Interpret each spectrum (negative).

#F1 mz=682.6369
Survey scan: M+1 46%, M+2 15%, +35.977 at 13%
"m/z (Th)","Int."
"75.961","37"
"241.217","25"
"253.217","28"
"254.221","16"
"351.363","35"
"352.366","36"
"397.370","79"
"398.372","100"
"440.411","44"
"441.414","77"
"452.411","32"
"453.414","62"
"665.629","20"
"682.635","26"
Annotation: No annotation. Elutes at 18.4 min. Collision energy 30.

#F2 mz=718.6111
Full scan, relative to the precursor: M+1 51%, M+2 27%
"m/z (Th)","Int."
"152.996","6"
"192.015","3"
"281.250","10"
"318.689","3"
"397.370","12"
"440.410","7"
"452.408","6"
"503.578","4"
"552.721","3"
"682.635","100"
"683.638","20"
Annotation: Lipid Cer 42:0;O4 (C42H85NO5, [M+Cl]-); chains and positions are not fixed. Confidence 0.97. Elutes at 18.4 min. Collision energy 30.
Peaks:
- m/z 682.635 C42H84NO5-
- m/z 440.410 C27H54NO3-
- m/z 152.996 C4H6ClO4-

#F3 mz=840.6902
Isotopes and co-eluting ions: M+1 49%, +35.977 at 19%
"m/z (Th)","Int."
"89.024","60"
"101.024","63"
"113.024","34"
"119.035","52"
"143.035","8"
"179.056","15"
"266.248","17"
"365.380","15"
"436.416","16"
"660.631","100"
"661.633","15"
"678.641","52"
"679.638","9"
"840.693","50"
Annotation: Ion C49H94NO9-, likely [M-H]- of C49H95NO9; structure open. Confidence 0.96. Elutes at 18.4 min. Collision energy 30.
Peaks:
- m/z 840.693 C49H94NO9- (precursor)
- m/z 679.638 C47H83O2-
- m/z 678.641 C43H84NO4-
- m/z 660.631 C43H82NO3-
- m/z 436.416 C28H54NO2-
- m/z 365.380 C25H49O-
- m/z 266.248 C17H32NO-
- m/z 179.056 C6H11O6-
- m/z 143.035 C6H7O4-
- m/z 119.035 C4H7O4-
- m/z 113.024 C5H5O3-
- m/z 101.024 C4H5O3-
- m/z 89.024 C3H5O3-

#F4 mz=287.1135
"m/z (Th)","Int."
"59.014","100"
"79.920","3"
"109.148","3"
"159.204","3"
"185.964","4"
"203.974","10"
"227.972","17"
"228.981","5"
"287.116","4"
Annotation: Ion formula C13H19O7-; adduct and structure open. May be an in-source fragment. Confidence 0.90. Elutes at 18.4 min. Collision energy 30.
Peaks:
- m/z 287.116 C13H19O7- (precursor)
- m/z 59.014 C2H3O2-

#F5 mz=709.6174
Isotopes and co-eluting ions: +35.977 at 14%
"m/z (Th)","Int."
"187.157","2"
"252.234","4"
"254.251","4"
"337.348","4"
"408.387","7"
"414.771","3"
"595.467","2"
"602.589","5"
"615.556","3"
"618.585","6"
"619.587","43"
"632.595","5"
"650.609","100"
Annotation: Not annotated. Elutes at 18.4 min. Collision energy 30.

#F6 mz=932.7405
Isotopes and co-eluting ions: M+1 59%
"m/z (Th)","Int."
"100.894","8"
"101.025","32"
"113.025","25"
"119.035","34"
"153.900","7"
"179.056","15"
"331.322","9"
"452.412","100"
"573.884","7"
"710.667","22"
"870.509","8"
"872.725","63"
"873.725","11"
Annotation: Ion C52H102NO12-, likely [M+CH3COO]- of C50H99NO10; structure open. Confidence 0.95. Elutes at 18.4 min. Collision energy 30.
Peaks:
- m/z 710.667 C44H88NO5-
- m/z 452.412 C28H54NO3-
- m/z 331.322 C20H43O3-
- m/z 179.056 C6H11O6-
- m/z 119.035 C4H7O4-
- m/z 113.025 C5H5O3-
- m/z 101.025 C4H5O3-

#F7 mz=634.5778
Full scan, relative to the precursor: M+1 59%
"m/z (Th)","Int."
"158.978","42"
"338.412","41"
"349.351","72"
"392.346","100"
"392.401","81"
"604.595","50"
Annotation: No annotation. Elutes at 18.5 min. Collision energy 30.

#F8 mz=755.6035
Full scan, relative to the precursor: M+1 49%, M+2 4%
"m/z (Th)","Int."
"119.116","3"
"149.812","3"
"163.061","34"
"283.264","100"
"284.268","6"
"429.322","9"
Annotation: No annotation. Elutes at 18.5 min. Collision energy 30.

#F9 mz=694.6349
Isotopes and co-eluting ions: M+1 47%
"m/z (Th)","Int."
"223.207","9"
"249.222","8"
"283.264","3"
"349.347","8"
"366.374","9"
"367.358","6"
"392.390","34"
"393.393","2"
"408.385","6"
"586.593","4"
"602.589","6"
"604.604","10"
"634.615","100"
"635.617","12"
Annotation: Level 3: C41H81NO3 | [M+CH3COO]- | Cer 41:1;O2 or isomer. Sum composition; the individual chains are not resolved. (ceramide). Elutes at 18.5 min. Collision energy 30.
Peaks:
- m/z 634.615 C41H80NO3-
- m/z 604.604 C40H78NO2-
- m/z 586.593 C40H76NO-
- m/z 392.390 C26H50NO-
- m/z 367.358 C24H47O2-
- m/z 366.374 C24H48NO-
- m/z 249.222 C17H29O-
- m/z 223.207 C15H27O-

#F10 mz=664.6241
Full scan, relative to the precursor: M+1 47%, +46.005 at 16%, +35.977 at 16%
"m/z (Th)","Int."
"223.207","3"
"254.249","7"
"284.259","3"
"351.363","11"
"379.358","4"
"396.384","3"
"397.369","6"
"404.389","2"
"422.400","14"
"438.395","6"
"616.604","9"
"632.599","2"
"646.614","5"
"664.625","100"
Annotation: Ion formula C42H82NO4-; adduct and structure open. Confidence 1.00. Elutes at 18.5 min. Collision energy 30.
Peaks:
- m/z 664.625 C42H82NO4- (precursor)
- m/z 646.614 C42H80NO3-
- m/z 632.599 C41H78NO3-
- m/z 616.604 C41H78NO2-
- m/z 438.395 C27H52NO3-
- m/z 422.400 C27H52NO2-
- m/z 404.389 C27H50NO-
- m/z 397.369 C25H49O3-
- m/z 396.384 C25H50NO2-
- m/z 379.358 C25H47O2-
- m/z 351.363 C24H47O-
- m/z 284.259 C17H34NO2-
- m/z 254.249 C16H32NO-
- m/z 223.207 C15H27O-

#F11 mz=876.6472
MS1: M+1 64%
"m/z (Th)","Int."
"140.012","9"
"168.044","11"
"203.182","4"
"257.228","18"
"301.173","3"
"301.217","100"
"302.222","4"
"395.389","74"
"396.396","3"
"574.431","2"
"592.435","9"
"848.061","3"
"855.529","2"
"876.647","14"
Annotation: phosphatidylethanolamine; PE 20:5_26:0; C51H92NO8P; [M-H]-. Chain lengths come from the fragments; sn-positions and double-bond positions are open. Elutes at 18.6 min. Collision energy 30.
Peaks:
- m/z 876.647 C51H91NO8P- (precursor)
- m/z 592.435 C31H63NO7P-
- m/z 395.389 C26H51O2-
- m/z 301.217 C20H29O2-
- m/z 257.228 C19H29-
- m/z 168.044 C4H11NO4P-
- m/z 140.012 C2H7NO4P-

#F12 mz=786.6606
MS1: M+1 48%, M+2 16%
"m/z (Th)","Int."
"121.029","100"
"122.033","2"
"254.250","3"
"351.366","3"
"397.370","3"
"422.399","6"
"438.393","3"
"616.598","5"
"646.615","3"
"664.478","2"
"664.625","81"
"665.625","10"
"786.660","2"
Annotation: No confident match or formula. Elutes at 18.6 min. Collision energy 30.

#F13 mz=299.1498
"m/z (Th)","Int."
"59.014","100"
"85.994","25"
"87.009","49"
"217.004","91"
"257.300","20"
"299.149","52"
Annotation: Ion formula C15H23O6-; adduct and structure open. This ion alone may not settle the call. Confidence 0.95. Elutes at 18.6 min. Collision energy 30.
Peaks:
- m/z 299.149 C15H23O6- (precursor)
- m/z 87.009 C3H3O3-
- m/z 59.014 C2H3O2-

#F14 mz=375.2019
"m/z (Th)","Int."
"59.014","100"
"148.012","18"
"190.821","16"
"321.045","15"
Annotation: Ion formula C18H31O8-; adduct and structure open. Confidence 0.90. Elutes at 18.7 min. Collision energy 30.
Peaks:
- m/z 59.014 C2H3O2-

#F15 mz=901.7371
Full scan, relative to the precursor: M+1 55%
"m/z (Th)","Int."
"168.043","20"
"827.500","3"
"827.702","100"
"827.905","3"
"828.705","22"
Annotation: Lipid SM 44:1;O2 (C49H99N2O6P, [M+CH3COO]-); chains and positions are not fixed. Confidence 0.98. Elutes at 18.7 min. Collision energy 30.
Peaks:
- m/z 827.702 C48H96N2O6P-
- m/z 168.043 C4H11NO4P-

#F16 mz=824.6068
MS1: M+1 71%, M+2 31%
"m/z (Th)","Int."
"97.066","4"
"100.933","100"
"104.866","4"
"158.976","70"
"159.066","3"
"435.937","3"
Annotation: Unknown. Elutes at 18.7 min. Collision energy 30.

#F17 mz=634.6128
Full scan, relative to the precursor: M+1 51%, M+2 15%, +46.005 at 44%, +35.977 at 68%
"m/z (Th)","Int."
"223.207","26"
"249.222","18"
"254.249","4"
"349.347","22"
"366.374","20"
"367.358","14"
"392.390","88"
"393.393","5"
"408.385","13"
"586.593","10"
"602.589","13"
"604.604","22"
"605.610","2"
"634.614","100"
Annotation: Ion formula C41H80NO3-; adduct and structure open. Likely class: Sphingolipids. Confidence 0.99. Elutes at 18.7 min. Collision energy 30.
Peaks:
- m/z 634.614 C41H80NO3- (precursor)
- m/z 604.604 C40H78NO2-
- m/z 602.589 C40H76NO2-
- m/z 586.593 C40H76NO-
- m/z 408.385 C26H50NO2-
- m/z 392.390 C26H50NO-
- m/z 367.358 C24H47O2-
- m/z 366.374 C24H48NO-
- m/z 349.347 C24H45O-
- m/z 254.249 C16H32NO-
- m/z 249.222 C17H29O-
- m/z 223.207 C15H27O-

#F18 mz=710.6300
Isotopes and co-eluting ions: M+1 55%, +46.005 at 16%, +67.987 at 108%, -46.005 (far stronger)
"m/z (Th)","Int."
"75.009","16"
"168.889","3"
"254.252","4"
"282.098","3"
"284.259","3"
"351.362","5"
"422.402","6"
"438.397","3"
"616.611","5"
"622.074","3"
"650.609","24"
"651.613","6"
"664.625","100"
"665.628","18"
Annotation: Ion formula C43H84NO6-; adduct and structure open. Confidence 1.00. Elutes at 18.8 min. Collision energy 30.
Peaks:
- m/z 664.625 C42H82NO4-
- m/z 650.609 C41H80NO4-
- m/z 351.362 C24H47O-
- m/z 75.009 C2H3O3-

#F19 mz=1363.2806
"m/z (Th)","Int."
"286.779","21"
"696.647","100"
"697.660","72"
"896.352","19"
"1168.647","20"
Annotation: Unassigned. Elutes at 18.8 min. Collision energy 30.

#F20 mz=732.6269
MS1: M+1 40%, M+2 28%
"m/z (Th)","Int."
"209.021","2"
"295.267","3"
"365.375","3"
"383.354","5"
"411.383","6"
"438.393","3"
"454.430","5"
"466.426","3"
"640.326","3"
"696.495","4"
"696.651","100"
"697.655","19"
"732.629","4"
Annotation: Ion C43H87ClNO5-, likely [M+Cl]- of C43H87NO5; structure open. Likely class: Sphingolipids. Confidence 0.91. Elutes at 18.8 min. Collision energy 30.
Peaks:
- m/z 732.629 C43H87ClNO5- (precursor)
- m/z 696.651 C43H86NO5-
- m/z 411.383 C26H51O3-
- m/z 383.354 C24H47O3-

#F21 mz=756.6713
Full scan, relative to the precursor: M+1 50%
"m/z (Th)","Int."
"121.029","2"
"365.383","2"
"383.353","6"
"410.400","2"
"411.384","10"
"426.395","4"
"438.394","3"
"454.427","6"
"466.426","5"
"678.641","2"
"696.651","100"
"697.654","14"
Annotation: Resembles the [M+CH3COO]- spectrum of Cer 44:1;O4 (m/z 768.6723); the precursor differs by -C. 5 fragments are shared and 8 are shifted. Likely C43H87NO5, observed as [M+CH3COO]-. Elutes at 18.8 min. Collision energy 30.
Peaks:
- m/z 696.651 C43H86NO5-
- m/z 678.641 C43H84NO4-
- m/z 466.426 C29H56NO3-
- m/z 454.427 C28H56NO3-
- m/z 411.384 C26H51O3-

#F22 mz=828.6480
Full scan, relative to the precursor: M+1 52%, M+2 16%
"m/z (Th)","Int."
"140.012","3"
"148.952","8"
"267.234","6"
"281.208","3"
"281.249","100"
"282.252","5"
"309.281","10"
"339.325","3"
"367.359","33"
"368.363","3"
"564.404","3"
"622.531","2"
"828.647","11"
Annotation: Fragments are those of a phosphatidylethanolamine. Mass fits PE 18:1_24:0, C47H92NO8P, as [M-H]-. Elutes at 19.0 min. Collision energy 30.
Peaks:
- m/z 828.647 C47H91NO8P- (precursor)
- m/z 367.359 C24H47O2-
- m/z 309.281 C20H37O2-
- m/z 281.249 C18H33O2-
- m/z 267.234 C17H31O2-

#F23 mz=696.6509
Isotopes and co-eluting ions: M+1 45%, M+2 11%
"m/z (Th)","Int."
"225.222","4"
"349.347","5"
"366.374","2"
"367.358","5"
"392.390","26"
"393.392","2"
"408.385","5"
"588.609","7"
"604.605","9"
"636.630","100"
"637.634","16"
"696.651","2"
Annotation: Lipid Cer 41:0;O2 (C41H83NO3, [M+CH3COO]-); chains and positions are not fixed. Confidence 0.97. Elutes at 19.0 min. Collision energy 30.
Peaks:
- m/z 696.651 C43H86NO5- (precursor)
- m/z 636.630 C41H82NO3-
- m/z 604.605 C40H78NO2-
- m/z 588.609 C40H78NO-
- m/z 408.385 C26H50NO2-
- m/z 392.390 C26H50NO-
- m/z 367.358 C24H47O2-
- m/z 349.347 C24H45O-

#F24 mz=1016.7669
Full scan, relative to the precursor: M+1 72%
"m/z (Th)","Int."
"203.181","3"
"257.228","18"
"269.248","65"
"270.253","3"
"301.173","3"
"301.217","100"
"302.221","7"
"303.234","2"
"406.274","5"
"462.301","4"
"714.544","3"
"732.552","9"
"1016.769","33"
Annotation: Ion C60H107NO9P-, likely [M-H]- of C60H108NO9P; structure open. Likely class: Glycerophospholipids. Confidence 0.98. Elutes at 19.0 min. Collision energy 30.
Peaks:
- m/z 1016.769 C60H107NO9P- (precursor)
- m/z 406.274 C20H41NO5P-
- m/z 301.217 C20H29O2-
- m/z 269.248 C17H33O2-
- m/z 257.228 C19H29-
Candidates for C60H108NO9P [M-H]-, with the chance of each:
- CCC=CCC=CCC=CCC=CCC=CCCCC(=O)OC(COC(=O)CCCCCCCCCCCCCCCC)COP(=O)(O)OCCNC(=O)CCCCCCCCCCCCCCCCC 0.50
- CCC=CCC=CCC=CCC=CCC=CCCCC(=O)OCC(COP(=O)(O)OCCNC(=O)CCCCCCCCCCCCCCCCC)OC(=O)CCCCCCCCCCCCCCCC 0.15
- other 0.35

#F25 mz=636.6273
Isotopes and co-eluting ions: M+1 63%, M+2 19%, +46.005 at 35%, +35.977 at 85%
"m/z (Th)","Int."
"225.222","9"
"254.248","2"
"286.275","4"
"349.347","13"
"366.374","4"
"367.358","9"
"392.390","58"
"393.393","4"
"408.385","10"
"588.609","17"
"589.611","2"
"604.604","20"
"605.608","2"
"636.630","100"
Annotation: Ion formula C41H82NO3-; adduct and structure open. Confidence 0.97. Elutes at 19.1 min. Collision energy 30.
Peaks:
- m/z 636.630 C41H82NO3- (precursor)
- m/z 604.604 C40H78NO2-
- m/z 588.609 C40H78NO-
- m/z 408.385 C26H50NO2-
- m/z 392.390 C26H50NO-
- m/z 367.358 C24H47O2-
- m/z 366.374 C24H48NO-
- m/z 349.347 C24H45O-
- m/z 286.275 C17H36NO2-
- m/z 225.222 C15H29O-

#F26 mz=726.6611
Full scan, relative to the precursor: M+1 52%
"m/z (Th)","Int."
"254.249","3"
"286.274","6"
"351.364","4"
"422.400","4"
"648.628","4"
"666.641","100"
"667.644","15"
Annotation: Ion C44H88NO6-, likely [M+CH3COO]- of C42H85NO4; structure open. Likely class: Sphingolipids. Confidence 0.99. Elutes at 19.1 min. Collision energy 30.
Peaks:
- m/z 666.641 C42H84NO4-
- m/z 351.364 C24H47O-
- m/z 286.274 C17H36NO2-

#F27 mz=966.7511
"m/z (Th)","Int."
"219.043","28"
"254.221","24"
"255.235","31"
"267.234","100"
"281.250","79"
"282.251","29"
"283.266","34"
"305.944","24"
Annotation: Unassigned. Elutes at 19.1 min. Collision energy 30.

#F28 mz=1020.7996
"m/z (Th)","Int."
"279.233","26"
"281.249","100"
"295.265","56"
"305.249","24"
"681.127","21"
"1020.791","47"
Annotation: Unassigned. Elutes at 19.1 min. Collision energy 30.

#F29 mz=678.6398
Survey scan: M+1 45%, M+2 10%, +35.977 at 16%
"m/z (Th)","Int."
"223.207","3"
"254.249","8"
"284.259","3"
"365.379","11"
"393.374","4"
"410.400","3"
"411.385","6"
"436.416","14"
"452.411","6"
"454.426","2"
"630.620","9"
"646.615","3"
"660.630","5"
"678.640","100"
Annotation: Ion formula C43H84NO4-; adduct and structure open. Confidence 1.00. Elutes at 19.2 min. Collision energy 30.
Peaks:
- m/z 678.640 C43H84NO4- (precursor)
- m/z 660.630 C43H82NO3-
- m/z 646.615 C42H80NO3-
- m/z 630.620 C42H80NO2-
- m/z 454.426 C28H56NO3-
- m/z 452.411 C28H54NO3-
- m/z 436.416 C28H54NO2-
- m/z 411.385 C26H51O3-
- m/z 410.400 C26H52NO2-
- m/z 393.374 C26H49O2-
- m/z 365.379 C25H49O-
- m/z 284.259 C17H34NO2-
- m/z 254.249 C16H32NO-
- m/z 223.207 C15H27O-

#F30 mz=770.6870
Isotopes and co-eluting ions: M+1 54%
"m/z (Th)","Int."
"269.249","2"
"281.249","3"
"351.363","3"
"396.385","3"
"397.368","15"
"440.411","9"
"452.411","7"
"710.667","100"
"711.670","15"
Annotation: Ion C46H92NO7-, likely [M+CH3COO]- of C44H89NO5; structure open. Likely class: Sphingolipids. Confidence 0.98. Elutes at 19.2 min. Collision energy 30.
Peaks:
- m/z 710.667 C44H88NO5-
- m/z 452.411 C28H54NO3-
- m/z 440.411 C27H54NO3-
- m/z 397.368 C25H49O3-

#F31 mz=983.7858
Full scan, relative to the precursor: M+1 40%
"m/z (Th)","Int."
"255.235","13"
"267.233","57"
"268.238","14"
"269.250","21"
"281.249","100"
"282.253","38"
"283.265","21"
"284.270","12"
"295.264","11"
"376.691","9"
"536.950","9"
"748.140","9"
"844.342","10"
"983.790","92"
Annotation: No confident match or formula. Elutes at 19.3 min. Collision energy 30.

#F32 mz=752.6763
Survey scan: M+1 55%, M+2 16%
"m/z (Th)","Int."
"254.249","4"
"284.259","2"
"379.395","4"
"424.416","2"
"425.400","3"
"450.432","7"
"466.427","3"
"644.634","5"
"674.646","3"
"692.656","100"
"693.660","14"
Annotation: Ion C46H90NO6-, likely [M+CH3COO]- of C44H87NO4; structure open. Likely class: Sphingolipids. Confidence 0.99. Elutes at 19.3 min. Collision energy 30.
Peaks:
- m/z 692.656 C44H86NO4-
- m/z 644.634 C43H82NO2-
- m/z 450.432 C29H56NO2-
- m/z 379.395 C26H51O-

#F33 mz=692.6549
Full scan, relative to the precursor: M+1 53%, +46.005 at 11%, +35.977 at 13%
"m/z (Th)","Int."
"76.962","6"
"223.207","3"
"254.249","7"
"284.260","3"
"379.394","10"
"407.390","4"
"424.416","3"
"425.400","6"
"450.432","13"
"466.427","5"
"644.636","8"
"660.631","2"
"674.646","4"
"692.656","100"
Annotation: Ion formula C44H86NO4-; adduct and structure open. Likely class: Sphingolipids. Confidence 1.00. Elutes at 19.4 min. Collision energy 30.
Peaks:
- m/z 692.656 C44H86NO4- (precursor)
- m/z 674.646 C44H84NO3-
- m/z 660.631 C43H82NO3-
- m/z 644.636 C43H82NO2-
- m/z 466.427 C29H56NO3-
- m/z 450.432 C29H56NO2-
- m/z 425.400 C27H53O3-
- m/z 424.416 C27H54NO2-
- m/z 407.390 C27H51O2-
- m/z 379.394 C26H51O-
- m/z 284.260 C17H34NO2-
- m/z 254.249 C16H32NO-
- m/z 223.207 C15H27O-

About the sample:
Source: Caenorhabditis elegans
Acquired on: Thermo Orbitrap ID-X Tribrid
Preparation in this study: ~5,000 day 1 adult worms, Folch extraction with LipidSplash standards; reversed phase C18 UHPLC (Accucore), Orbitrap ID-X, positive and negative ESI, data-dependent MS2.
This injection: medium: NGM plates with OP50, 51 mM NaCl; genotype: wild type; method: negative mode lipidomics, C18; material: whole worms (day 1 adults); time: day 1 adult
Project: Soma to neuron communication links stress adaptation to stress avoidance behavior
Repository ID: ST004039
